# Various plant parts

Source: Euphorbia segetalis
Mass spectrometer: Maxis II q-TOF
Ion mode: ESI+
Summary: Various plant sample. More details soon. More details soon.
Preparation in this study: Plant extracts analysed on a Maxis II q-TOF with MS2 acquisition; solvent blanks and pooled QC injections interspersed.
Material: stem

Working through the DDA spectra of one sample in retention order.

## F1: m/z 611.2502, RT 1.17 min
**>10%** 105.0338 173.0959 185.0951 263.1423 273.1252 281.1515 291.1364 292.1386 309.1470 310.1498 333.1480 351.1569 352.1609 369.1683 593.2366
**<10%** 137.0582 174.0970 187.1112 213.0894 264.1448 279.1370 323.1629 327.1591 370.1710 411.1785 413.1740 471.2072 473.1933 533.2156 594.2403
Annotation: Ion C33H39O11+, likely [M+H]+ of C33H38O11; structure open. Likely class: Prenol lipids. (p = 0.98).
Peak formulas, by exact mass: m/z 593.2366 C33H37O10+ (loss of H2O) | m/z 533.2156 C31H33O8+ (loss of C2H6O3) | m/z 473.1933 C29H29O6+ | m/z 413.1740 C27H25O4+ | m/z 411.1785 C24H27O6+ | m/z 369.1683 C22H25O5+ | m/z 351.1569 C22H23O4+ | m/z 333.1480 C22H21O3+ | m/z 327.1591 C20H23O4+ | m/z 323.1629 C21H23O3+ | m/z 309.1470 C20H21O3+ | m/z 291.1364 C20H19O2+ | m/z 281.1515 C19H21O2+ | m/z 279.1370 C19H19O2+ | m/z 273.1252 C20H17O+ | m/z 263.1423 C19H19O+ | m/z 213.0894 C14H13O2+ | m/z 187.1112 C13H15O+ | m/z 185.0951 C13H13O+ | m/z 173.0959 C12H13O+ | m/z 137.0582 C8H9O2+ | m/z 105.0338 C7H5O+

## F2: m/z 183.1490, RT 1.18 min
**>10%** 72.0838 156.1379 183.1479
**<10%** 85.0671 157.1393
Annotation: Ion C10H19N2O+, likely [M+H]+ of C10H18N2O; structure open. (p = 0.99).
Structure candidates, most likely first: N-(1-cyano-2-methylpropyl)-3-methylbutanamide, CC(C)CC(=O)NC(C#N)C(C)C as [M+H]+ (0.08) | Valrocemide, CCCC(CCC)C(=O)NCC(N)=O as [M+H-H2O]+ (0.04) | N-(1-cyano-2-methylpropyl)-2,2-dimethylpropanamide, CC(C)C(C#N)NC(=O)C(C)(C)C as [M+H]+ (0.04) | not listed (0.84)
Peak formulas, by exact mass: m/z 183.1479 precursor | m/z 156.1379 C9H18NO+ (loss of HCN)

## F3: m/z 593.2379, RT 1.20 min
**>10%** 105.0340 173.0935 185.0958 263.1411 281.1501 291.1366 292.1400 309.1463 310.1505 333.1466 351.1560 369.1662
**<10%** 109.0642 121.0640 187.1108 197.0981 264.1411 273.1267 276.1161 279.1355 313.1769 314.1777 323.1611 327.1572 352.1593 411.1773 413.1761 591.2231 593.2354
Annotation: Ion formula C33H37O10+; adduct and structure open. (p = 0.97).
Peak formulas, by exact mass: m/z 593.2354 precursor | m/z 413.1761 C27H25O4+ | m/z 369.1662 C22H25O5+ | m/z 351.1560 C22H23O4+ | m/z 333.1466 C22H21O3+ | m/z 327.1572 C20H23O4+ | m/z 323.1611 C21H23O3+ | m/z 313.1769 C20H25O3+ | m/z 309.1463 C20H21O3+ | m/z 291.1366 C20H19O2+ | m/z 281.1501 C19H21O2+ | m/z 279.1355 C19H19O2+ | m/z 273.1267 C20H17O+ | m/z 263.1411 C19H19O+ | m/z 197.0981 C14H13O+ | m/z 187.1108 C13H15O+ | m/z 185.0958 C13H13O+ | m/z 121.0640 C8H9O+ | m/z 109.0642 C7H9O+ | m/z 105.0340 C7H5O+

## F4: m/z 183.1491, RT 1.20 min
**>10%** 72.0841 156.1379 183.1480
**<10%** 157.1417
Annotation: Ion C10H19N2O+, likely [M+H]+ of C10H18N2O; structure open. (p = 0.99).
Structure candidates, most likely first: N-(1-cyano-2-methylpropyl)-3-methylbutanamide, CC(C)CC(=O)NC(C#N)C(C)C as [M+H]+ (0.08) | Valrocemide, CCCC(CCC)C(=O)NCC(N)=O as [M+H-H2O]+ (0.04) | N-(1-cyano-2-methylpropyl)-2,2-dimethylpropanamide, CC(C)C(C#N)NC(=O)C(C)(C)C as [M+H]+ (0.04) | not listed (0.84)
Peak formulas, by exact mass: m/z 183.1480 precursor | m/z 156.1379 C9H18NO+ (loss of HCN)

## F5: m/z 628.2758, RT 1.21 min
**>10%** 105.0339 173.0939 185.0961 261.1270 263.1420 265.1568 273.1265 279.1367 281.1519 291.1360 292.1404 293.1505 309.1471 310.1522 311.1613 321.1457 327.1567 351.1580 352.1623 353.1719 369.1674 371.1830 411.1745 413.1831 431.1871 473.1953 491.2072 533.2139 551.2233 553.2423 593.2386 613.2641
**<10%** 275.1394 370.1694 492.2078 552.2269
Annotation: Ion C33H42NO11+, likely [M+NH4]+ of C33H38O11; structure open. (p = 0.99).
Peak formulas, by exact mass: m/z 593.2386 C33H37O10+ (loss of H2O + NH3) | m/z 553.2423 C31H37O9+ (loss of C2H5NO2) | m/z 551.2233 C31H35O9+ (loss of C2H7NO2) | m/z 533.2139 C31H33O8+ (loss of C2H9NO3) | m/z 491.2072 C29H31O7+ | m/z 473.1953 C22H33O11+ | m/z 371.1830 C22H27O5+ | m/z 369.1674 C22H25O5+ | m/z 353.1719 C22H25O4+ | m/z 351.1580 C22H23O4+ | m/z 327.1567 C20H23O4+ | m/z 321.1457 C21H21O3+ | m/z 311.1613 C20H23O3+ | m/z 309.1471 C20H21O3+ | m/z 293.1505 C20H21O2+ | m/z 291.1360 C20H19O2+ | m/z 281.1519 C19H21O2+ | m/z 279.1367 C19H19O2+ | m/z 275.1394 C20H19O+ | m/z 273.1265 C20H17O+ | m/z 265.1568 C19H21O+ | m/z 263.1420 C19H19O+ | m/z 261.1270 C19H17O+ | m/z 185.0961 C13H13O+ | m/z 173.0939 C12H13O+ | m/z 105.0339 C7H5O+

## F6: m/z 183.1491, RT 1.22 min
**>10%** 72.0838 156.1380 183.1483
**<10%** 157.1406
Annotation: Ion C10H19N2O+, likely [M+H]+ of C10H18N2O; structure open. (p = 0.99).
Structure candidates, most likely first: N-(1-cyano-2-methylpropyl)-3-methylbutanamide, CC(C)CC(=O)NC(C#N)C(C)C as [M+H]+ (0.08) | Valrocemide, CCCC(CCC)C(=O)NCC(N)=O as [M+H-H2O]+ (0.04) | N-(1-cyano-2-methylpropyl)-2,2-dimethylpropanamide, CC(C)C(C#N)NC(=O)C(C)(C)C as [M+H]+ (0.04) | not listed (0.84)
Peak formulas, by exact mass: m/z 183.1483 precursor | m/z 156.1380 C9H18NO+ (loss of HCN)

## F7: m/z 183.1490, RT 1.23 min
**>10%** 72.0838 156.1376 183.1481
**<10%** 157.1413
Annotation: Ion C10H19N2O+, likely [M+H]+ of C10H18N2O; structure open. (p = 0.99).
Structure candidates, most likely first: N-(1-cyano-2-methylpropyl)-3-methylbutanamide, CC(C)CC(=O)NC(C#N)C(C)C as [M+H]+ (0.08) | Valrocemide, CCCC(CCC)C(=O)NCC(N)=O as [M+H-H2O]+ (0.04) | N-(1-cyano-2-methylpropyl)-2,2-dimethylpropanamide, CC(C)C(C#N)NC(=O)C(C)(C)C as [M+H]+ (0.04) | not listed (0.84)
Peak formulas, by exact mass: m/z 183.1481 precursor | m/z 156.1376 C9H18NO+ (loss of HCN)

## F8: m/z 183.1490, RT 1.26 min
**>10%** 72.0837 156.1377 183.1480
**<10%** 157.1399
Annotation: Ion C10H19N2O+, likely [M+H]+ of C10H18N2O; structure open. (p = 0.99).
Structure candidates, most likely first: N-(1-cyano-2-methylpropyl)-3-methylbutanamide, CC(C)CC(=O)NC(C#N)C(C)C as [M+H]+ (0.08) | Valrocemide, CCCC(CCC)C(=O)NCC(N)=O as [M+H-H2O]+ (0.04) | N-(1-cyano-2-methylpropyl)-2,2-dimethylpropanamide, CC(C)C(C#N)NC(=O)C(C)(C)C as [M+H]+ (0.04) | not listed (0.84)
Peak formulas, by exact mass: m/z 183.1480 precursor | m/z 156.1377 C9H18NO+ (loss of HCN)

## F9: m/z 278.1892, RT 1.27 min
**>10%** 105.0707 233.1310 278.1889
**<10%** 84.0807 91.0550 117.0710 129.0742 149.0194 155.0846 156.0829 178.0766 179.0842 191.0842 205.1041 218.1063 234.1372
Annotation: Ion formula C20H24N+; adduct and structure open. Likely class: Dibenzocycloheptenes. (p = 1.00).
Peak formulas, by exact mass: m/z 278.1889 precursor | m/z 233.1310 C18H17+ (loss of C2H7N) | m/z 191.0842 C15H11+ (loss of C5H13N) | m/z 179.0842 C14H11+ (loss of C6H13N) | m/z 155.0846 C12H11+ | m/z 117.0710 C9H9+ | m/z 105.0707 C8H9+ | m/z 91.0550 C7H7+ | m/z 84.0807 C5H10N+

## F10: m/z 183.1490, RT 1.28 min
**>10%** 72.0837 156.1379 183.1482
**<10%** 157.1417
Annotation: Ion C10H19N2O+, likely [M+H]+ of C10H18N2O; structure open. (p = 0.99).
Structure candidates, most likely first: N-(1-cyano-2-methylpropyl)-3-methylbutanamide, CC(C)CC(=O)NC(C#N)C(C)C as [M+H]+ (0.08) | Valrocemide, CCCC(CCC)C(=O)NCC(N)=O as [M+H-H2O]+ (0.04) | N-(1-cyano-2-methylpropyl)-2,2-dimethylpropanamide, CC(C)C(C#N)NC(=O)C(C)(C)C as [M+H]+ (0.04) | not listed (0.84)
Peak formulas, by exact mass: m/z 183.1482 precursor | m/z 156.1379 C9H18NO+ (loss of HCN)

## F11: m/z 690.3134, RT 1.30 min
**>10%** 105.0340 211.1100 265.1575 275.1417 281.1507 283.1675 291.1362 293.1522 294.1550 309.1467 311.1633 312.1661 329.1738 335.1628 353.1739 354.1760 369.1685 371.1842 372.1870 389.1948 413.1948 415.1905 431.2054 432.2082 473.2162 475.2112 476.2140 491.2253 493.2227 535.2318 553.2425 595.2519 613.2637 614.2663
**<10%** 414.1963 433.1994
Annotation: Ion C35H48NO13+, likely [M+NH4]+ of C35H44O13; structure open. (p = 0.99).
Peak formulas, by exact mass: m/z 613.2637 C33H41O11+ (loss of C2H7NO2) | m/z 595.2519 C33H39O10+ (loss of C2H9NO3) | m/z 553.2425 C31H37O9+ | m/z 535.2318 C24H39O13+ | m/z 491.2253 C26H35O9+ | m/z 475.2112 C22H35O11+ | m/z 473.2162 C26H33O8+ | m/z 433.1994 C27H29O5+ | m/z 431.2054 C24H31O7+ | m/z 413.1948 C24H29O6+ | m/z 389.1948 C22H29O6+ | m/z 371.1842 C22H27O5+ | m/z 369.1685 C22H25O5+ | m/z 353.1739 C22H25O4+ | m/z 335.1628 C22H23O3+ | m/z 329.1738 C20H25O4+ | m/z 311.1633 C20H23O3+ | m/z 309.1467 C20H21O3+ | m/z 293.1522 C20H21O2+ | m/z 291.1362 C20H19O2+ | m/z 283.1675 C19H23O2+ | m/z 281.1507 C19H21O2+ | m/z 275.1417 C20H19O+ | m/z 265.1575 C19H21O+ | m/z 211.1100 C15H15O+ | m/z 105.0340 C7H5O+

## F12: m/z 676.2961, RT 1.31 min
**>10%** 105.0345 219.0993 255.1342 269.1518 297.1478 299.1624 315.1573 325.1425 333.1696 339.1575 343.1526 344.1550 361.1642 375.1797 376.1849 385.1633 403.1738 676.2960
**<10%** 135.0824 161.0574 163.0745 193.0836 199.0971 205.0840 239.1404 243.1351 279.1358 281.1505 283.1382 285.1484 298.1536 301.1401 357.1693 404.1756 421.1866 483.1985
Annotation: Ion C34H46NO13+, likely [M+NH4]+ of C34H42O13; structure open. (p = 0.96).
Peak formulas, by exact mass: m/z 676.2960 precursor | m/z 483.1985 C27H31O8+ | m/z 403.1738 C22H27O7+ | m/z 385.1633 C22H25O6+ | m/z 375.1797 C21H27O6+ | m/z 361.1642 C20H25O6+ | m/z 357.1693 C21H25O5+ | m/z 343.1526 C20H23O5+ | m/z 339.1575 C21H23O4+ | m/z 333.1696 C19H25O5+ | m/z 325.1425 C20H21O4+ | m/z 315.1573 C19H23O4+ | m/z 301.1401 C18H21O4+ | m/z 299.1624 C19H23O3+ | m/z 297.1478 C19H21O3+ | m/z 285.1484 C18H21O3+ | m/z 283.1382 C11H23O8+ | m/z 281.1505 C19H21O2+ | m/z 279.1358 C19H19O2+ | m/z 269.1518 C18H21O2+ | m/z 243.1351 C16H19O2+ | m/z 239.1404 C17H19O+ | m/z 219.0993 C13H15O3+ | m/z 205.0840 C12H13O3+ | m/z 199.0971 C10H15O4+ | m/z 193.0836 C11H13O3+ | m/z 163.0745 C10H11O2+ | m/z 105.0345 C7H5O+

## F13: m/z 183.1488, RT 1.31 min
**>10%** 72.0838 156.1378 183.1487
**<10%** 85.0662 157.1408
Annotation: Ion C10H19N2O+, likely [M+H]+ of C10H18N2O; structure open. (p = 0.99).
Structure candidates, most likely first: N-(1-cyano-2-methylpropyl)-3-methylbutanamide, CC(C)CC(=O)NC(C#N)C(C)C as [M+H]+ (0.08) | Valrocemide, CCCC(CCC)C(=O)NCC(N)=O as [M+H-H2O]+ (0.04) | N-(1-cyano-2-methylpropyl)-2,2-dimethylpropanamide, CC(C)C(C#N)NC(=O)C(C)(C)C as [M+H]+ (0.04) | not listed (0.84)
Peak formulas, by exact mass: m/z 183.1487 precursor | m/z 156.1378 C9H18NO+ (loss of HCN) | m/z 85.0662 C5H9O+ (loss of C5H10N2)

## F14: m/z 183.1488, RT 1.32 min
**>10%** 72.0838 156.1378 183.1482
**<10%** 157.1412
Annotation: Ion C10H19N2O+, likely [M+H]+ of C10H18N2O; structure open. (p = 0.99).
Structure candidates, most likely first: N-(1-cyano-2-methylpropyl)-3-methylbutanamide, CC(C)CC(=O)NC(C#N)C(C)C as [M+H]+ (0.08) | Valrocemide, CCCC(CCC)C(=O)NCC(N)=O as [M+H-H2O]+ (0.04) | N-(1-cyano-2-methylpropyl)-2,2-dimethylpropanamide, CC(C)C(C#N)NC(=O)C(C)(C)C as [M+H]+ (0.04) | not listed (0.84)
Peak formulas, by exact mass: m/z 183.1482 precursor | m/z 156.1378 C9H18NO+ (loss of HCN)

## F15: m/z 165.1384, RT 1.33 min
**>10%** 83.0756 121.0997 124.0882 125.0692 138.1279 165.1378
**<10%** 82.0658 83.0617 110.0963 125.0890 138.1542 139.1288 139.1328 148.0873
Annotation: Ion formula C10H17N2+; adduct and structure open. This ion alone may not settle the call. (p = 0.92).
Peak formulas, by exact mass: m/z 165.1378 precursor | m/z 138.1279 C9H16N+ (loss of HCN) | m/z 121.0997 C9H13+ (loss of CH4N2) | m/z 110.0963 C7H12N+ (loss of C3H5N) | m/z 83.0617 C4H7N2+ (loss of C6H10) | m/z 82.0658 C5H8N+ (loss of C5H9N)

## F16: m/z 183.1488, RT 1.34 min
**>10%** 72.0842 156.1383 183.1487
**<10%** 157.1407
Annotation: Ion C10H19N2O+, likely [M+H]+ of C10H18N2O; structure open. (p = 0.99).
Structure candidates, most likely first: N-(1-cyano-2-methylpropyl)-3-methylbutanamide, CC(C)CC(=O)NC(C#N)C(C)C as [M+H]+ (0.08) | Valrocemide, CCCC(CCC)C(=O)NCC(N)=O as [M+H-H2O]+ (0.04) | N-(1-cyano-2-methylpropyl)-2,2-dimethylpropanamide, CC(C)C(C#N)NC(=O)C(C)(C)C as [M+H]+ (0.04) | not listed (0.84)
Peak formulas, by exact mass: m/z 183.1487 precursor | m/z 156.1383 C9H18NO+ (loss of HCN)

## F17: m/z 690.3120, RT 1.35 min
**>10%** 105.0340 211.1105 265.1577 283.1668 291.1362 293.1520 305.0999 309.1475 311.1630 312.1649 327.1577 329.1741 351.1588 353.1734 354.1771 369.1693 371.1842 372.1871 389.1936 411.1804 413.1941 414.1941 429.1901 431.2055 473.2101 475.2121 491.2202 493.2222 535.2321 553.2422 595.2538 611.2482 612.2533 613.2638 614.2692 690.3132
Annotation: Ion C35H48NO13+, likely [M+NH4]+ of C35H44O13; structure open. (p = 0.97).
Peak formulas, by exact mass: m/z 690.3132 precursor | m/z 613.2638 C33H41O11+ (loss of C2H7NO2) | m/z 611.2482 C33H39O11+ (loss of C2H9NO2) | m/z 595.2538 C33H39O10+ (loss of C2H9NO3) | m/z 553.2422 C31H37O9+ | m/z 535.2321 C24H39O13+ | m/z 475.2121 C22H35O11+ | m/z 431.2055 C24H31O7+ | m/z 429.1901 C24H29O7+ | m/z 413.1941 C24H29O6+ | m/z 411.1804 C24H27O6+ | m/z 389.1936 C22H29O6+ | m/z 371.1842 C22H27O5+ | m/z 369.1693 C22H25O5+ | m/z 353.1734 C22H25O4+ | m/z 351.1588 C22H23O4+ | m/z 329.1741 C20H25O4+ | m/z 327.1577 C20H23O4+ | m/z 311.1630 C20H23O3+ | m/z 309.1475 C20H21O3+ | m/z 305.0999 C16H17O6+ | m/z 293.1520 C20H21O2+ | m/z 291.1362 C20H19O2+ | m/z 283.1668 C19H23O2+ | m/z 265.1577 C19H21O+ | m/z 211.1105 C15H15O+ | m/z 105.0340 C7H5O+

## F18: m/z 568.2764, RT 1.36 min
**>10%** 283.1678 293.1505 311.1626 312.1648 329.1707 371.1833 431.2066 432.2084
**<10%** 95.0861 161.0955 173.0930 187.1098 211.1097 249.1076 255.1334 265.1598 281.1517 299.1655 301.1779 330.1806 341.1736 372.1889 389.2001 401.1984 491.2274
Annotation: Ion C28H42NO11+, likely [M+NH4]+ of C28H38O11; structure open. (p = 0.99).
Peak formulas, by exact mass: m/z 491.2274 C26H35O9+ (loss of C2H7NO2) | m/z 431.2066 C24H31O7+ | m/z 389.2001 C15H33O11+ | m/z 371.1833 C22H27O5+ | m/z 341.1736 C21H25O4+ | m/z 329.1707 C20H25O4+ | m/z 311.1626 C20H23O3+ | m/z 301.1779 C19H25O3+ | m/z 299.1655 C19H23O3+ | m/z 293.1505 C20H21O2+ | m/z 283.1678 C19H23O2+ | m/z 281.1517 C19H21O2+ | m/z 265.1598 C19H21O+ | m/z 211.1097 C15H15O+ | m/z 187.1098 C13H15O+ | m/z 161.0955 C11H13O+ | m/z 95.0861 C7H11+
